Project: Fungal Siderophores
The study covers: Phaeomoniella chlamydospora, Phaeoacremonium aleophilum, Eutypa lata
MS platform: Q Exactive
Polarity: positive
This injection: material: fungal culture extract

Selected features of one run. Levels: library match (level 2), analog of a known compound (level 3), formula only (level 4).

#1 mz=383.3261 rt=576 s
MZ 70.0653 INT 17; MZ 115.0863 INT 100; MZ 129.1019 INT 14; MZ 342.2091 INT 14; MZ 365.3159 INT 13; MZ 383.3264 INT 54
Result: Ion C22H43N2O3+, likely [M+H]+ of C22H42N2O3; structure open. Confidence 0.91.
Structure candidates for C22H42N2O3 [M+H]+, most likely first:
  CCCCCCCCCCCCCCC(O)CC(=O)NC1CCCNC1=O (in silico) (22%)
  other (78%)
Fragment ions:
  383.3264 precursor
  365.3159 C22H41N2O2+ (H2O lost)
  129.1019 C6H13N2O+
  115.0863 C5H11N2O+
  70.0653 C4H8N+

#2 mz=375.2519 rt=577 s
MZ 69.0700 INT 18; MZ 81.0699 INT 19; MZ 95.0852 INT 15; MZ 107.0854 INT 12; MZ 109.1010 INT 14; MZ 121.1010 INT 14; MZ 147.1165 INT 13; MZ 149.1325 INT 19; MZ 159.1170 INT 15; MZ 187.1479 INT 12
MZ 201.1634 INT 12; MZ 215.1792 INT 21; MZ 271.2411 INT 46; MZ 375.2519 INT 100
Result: Ion formula C23H35O4+; adduct and structure open. Confidence 1.00.
Fragment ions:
  375.2519 precursor
  271.2411 C20H31+
  215.1792 C16H23+
  201.1634 C15H21+
  187.1479 C14H19+
  159.1170 C12H15+
  149.1325 C11H17+
  147.1165 C11H15+
  121.1010 C9H13+
  109.1010 C8H13+
  107.0854 C8H11+
  95.0852 C7H11+
  81.0699 C6H9+
  69.0700 C5H9+

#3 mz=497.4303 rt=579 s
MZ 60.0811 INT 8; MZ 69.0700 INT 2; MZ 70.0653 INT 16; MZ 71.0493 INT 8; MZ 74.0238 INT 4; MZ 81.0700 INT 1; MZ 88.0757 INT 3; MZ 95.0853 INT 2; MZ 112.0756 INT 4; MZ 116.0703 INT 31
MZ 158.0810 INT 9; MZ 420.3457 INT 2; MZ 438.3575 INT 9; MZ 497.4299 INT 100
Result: Best ion formula, uncertain: C29H57N2O4+. Confidence 0.76.
Fragment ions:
  497.4299 precursor
  438.3575 C26H48NO4+ (C3H9N lost)
  420.3457 C26H46NO3+ (C3H11NO lost)
  158.0810 C7H12NO3+
  116.0703 C5H10NO2+
  112.0756 C6H10NO+
  95.0853 C7H11+
  88.0757 C4H10NO+
  81.0700 C6H9+
  74.0238 C2H4NO2+
  71.0493 C4H7O+
  70.0653 C4H8N+
  69.0700 C5H9+
  60.0811 C3H10N+

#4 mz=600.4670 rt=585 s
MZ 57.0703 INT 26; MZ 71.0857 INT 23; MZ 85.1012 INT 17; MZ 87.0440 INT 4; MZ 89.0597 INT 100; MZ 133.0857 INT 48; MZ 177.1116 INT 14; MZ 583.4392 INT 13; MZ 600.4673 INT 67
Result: [M+NH4]+ of Polidocanol (C30H62O10); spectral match. O(CCOCCOCCOCCOCCO)CCOCCOCCOCCOCCCCCCCCCCCC Chain isomers are possible.
Fragment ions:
  600.4673 precursor
  583.4392 C30H63O10+ (NH3 lost)
  177.1116 C8H17O4+
  133.0857 C6H13O3+
  89.0597 C4H9O2+
  85.1012 C6H13+
  71.0857 C5H11+
  57.0703 C4H9+

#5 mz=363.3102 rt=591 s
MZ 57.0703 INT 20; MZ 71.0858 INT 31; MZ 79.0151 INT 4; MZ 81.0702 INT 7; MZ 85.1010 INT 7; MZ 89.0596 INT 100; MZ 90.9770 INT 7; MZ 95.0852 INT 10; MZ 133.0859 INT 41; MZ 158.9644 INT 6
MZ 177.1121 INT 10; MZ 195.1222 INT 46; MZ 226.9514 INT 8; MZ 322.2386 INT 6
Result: [M+H]+ of C20H42O5. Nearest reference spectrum 3,6,9,12-Tetraoxatetracosan-1-ol, CCCCCCCCCCCCOCCOCCOCCOCCO; the fit is partial, so an isomer is as likely. Branching and double-bond position are not determined by this spectrum.
Fragment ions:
  195.1222 C8H19O5+
  85.1010 C6H13+
  71.0858 C5H11+
  57.0703 C4H9+

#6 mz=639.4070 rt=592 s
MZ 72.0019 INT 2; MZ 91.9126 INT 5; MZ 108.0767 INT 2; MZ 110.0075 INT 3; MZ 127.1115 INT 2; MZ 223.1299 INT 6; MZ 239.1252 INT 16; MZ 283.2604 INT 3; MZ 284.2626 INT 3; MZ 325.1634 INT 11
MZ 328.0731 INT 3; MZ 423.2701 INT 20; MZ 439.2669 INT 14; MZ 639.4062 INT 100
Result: Ion C33H60NaO10+, likely [M+Na]+ of C33H60O10; structure open. Confidence 0.93.
Fragment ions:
  639.4062 precursor
  423.2701 C22H40NaO6+
  325.1634 C17H25O6+
  239.1252 C11H20NaO4+
  223.1299 C11H20NaO3+
  127.1115 C8H15O+

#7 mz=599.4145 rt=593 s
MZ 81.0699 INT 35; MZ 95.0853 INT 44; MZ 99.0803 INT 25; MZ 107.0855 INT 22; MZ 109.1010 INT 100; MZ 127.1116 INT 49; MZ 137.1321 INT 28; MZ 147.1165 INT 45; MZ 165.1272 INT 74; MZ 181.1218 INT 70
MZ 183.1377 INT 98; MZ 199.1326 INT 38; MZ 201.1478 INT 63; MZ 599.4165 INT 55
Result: Ion C33H59O9+, likely [M+H]+ of C33H58O9; structure open. Confidence 0.82.
Fragment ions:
  599.4165 precursor
  201.1478 C11H21O3+
  199.1326 C11H19O3+
  183.1377 C11H19O2+
  181.1218 C11H17O2+
  165.1272 C11H17O+
  147.1165 C11H15+
  137.1321 C10H17+
  127.1116 C8H15O+
  109.1010 C8H13+
  107.0855 C8H11+
  99.0803 C6H11O+
  95.0853 C7H11+
  81.0699 C6H9+

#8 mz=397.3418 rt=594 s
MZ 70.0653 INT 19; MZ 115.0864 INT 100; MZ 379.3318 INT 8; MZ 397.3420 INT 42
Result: Ion C23H45N2O3+, likely [M+H]+ of C23H44N2O3; structure open. Confidence 0.94.
Fragment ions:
  397.3420 precursor
  379.3318 C23H43N2O2+ (H2O lost)
  115.0864 C5H11N2O+
  70.0653 C4H8N+

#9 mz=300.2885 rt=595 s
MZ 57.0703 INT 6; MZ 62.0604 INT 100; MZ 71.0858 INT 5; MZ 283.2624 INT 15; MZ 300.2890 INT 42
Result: Neutral formula C18H37NO2 ([M+H]+); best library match Palmitoylethanolamide, SMILES C(CCCCCCCC)CCCCCCC(=O)NCCO. Chain, branch and double-bond positions are not determined.
Fragment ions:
  300.2890 precursor
  283.2624 C18H35O2+ (NH3 lost)
  71.0858 C5H11+
  62.0604 C2H8NO+
  57.0703 C4H9+

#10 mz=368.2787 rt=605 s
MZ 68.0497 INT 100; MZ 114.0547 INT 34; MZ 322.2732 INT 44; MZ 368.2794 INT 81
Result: Ion formula C21H38NO4+; adduct and structure open. Class: Carboxylic acids and derivatives. Confidence 0.99.
Fragment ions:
  368.2794 precursor
  322.2732 C20H36NO2+ (CH2O2 lost)
  114.0547 C5H8NO2+
  68.0497 C4H6N+

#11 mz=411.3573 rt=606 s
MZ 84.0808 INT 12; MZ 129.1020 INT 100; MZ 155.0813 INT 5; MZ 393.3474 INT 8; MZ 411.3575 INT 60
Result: Ion C24H47N2O3+, likely [M+H]+ of C24H46N2O3; structure open. Class: Carboxylic acids and derivatives. Confidence 0.86.
Structure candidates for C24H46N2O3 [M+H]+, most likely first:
  CCCCCCCCCCCCCCCC(O)CC(=O)NC1CCCCNC1=O (in silico) (17%)
  other (83%)
Fragment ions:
  411.3575 precursor
  393.3474 C24H45N2O2+ (H2O lost)
  155.0813 C7H11N2O2+
  129.1020 C6H13N2O+
  84.0808 C5H10N+

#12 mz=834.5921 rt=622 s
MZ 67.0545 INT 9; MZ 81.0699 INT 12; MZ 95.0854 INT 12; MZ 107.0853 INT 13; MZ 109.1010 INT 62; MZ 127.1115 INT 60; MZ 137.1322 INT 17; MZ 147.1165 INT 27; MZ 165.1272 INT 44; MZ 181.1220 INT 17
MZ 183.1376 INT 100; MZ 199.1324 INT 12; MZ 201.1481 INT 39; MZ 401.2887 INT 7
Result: Ion C44H84NO13+, likely [M+NH4]+ of C44H80O13; structure open. Confidence 0.96.
Fragment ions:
  401.2887 C22H41O6+
  201.1481 C11H21O3+
  199.1324 C11H19O3+
  183.1376 C11H19O2+
  181.1220 C11H17O2+
  165.1272 C11H17O+
  147.1165 C11H15+
  137.1322 C10H17+
  127.1115 C8H15O+
  109.1010 C8H13+
  107.0853 C8H11+
  95.0854 C7H11+
  81.0699 C6H9+
  67.0545 C5H7+
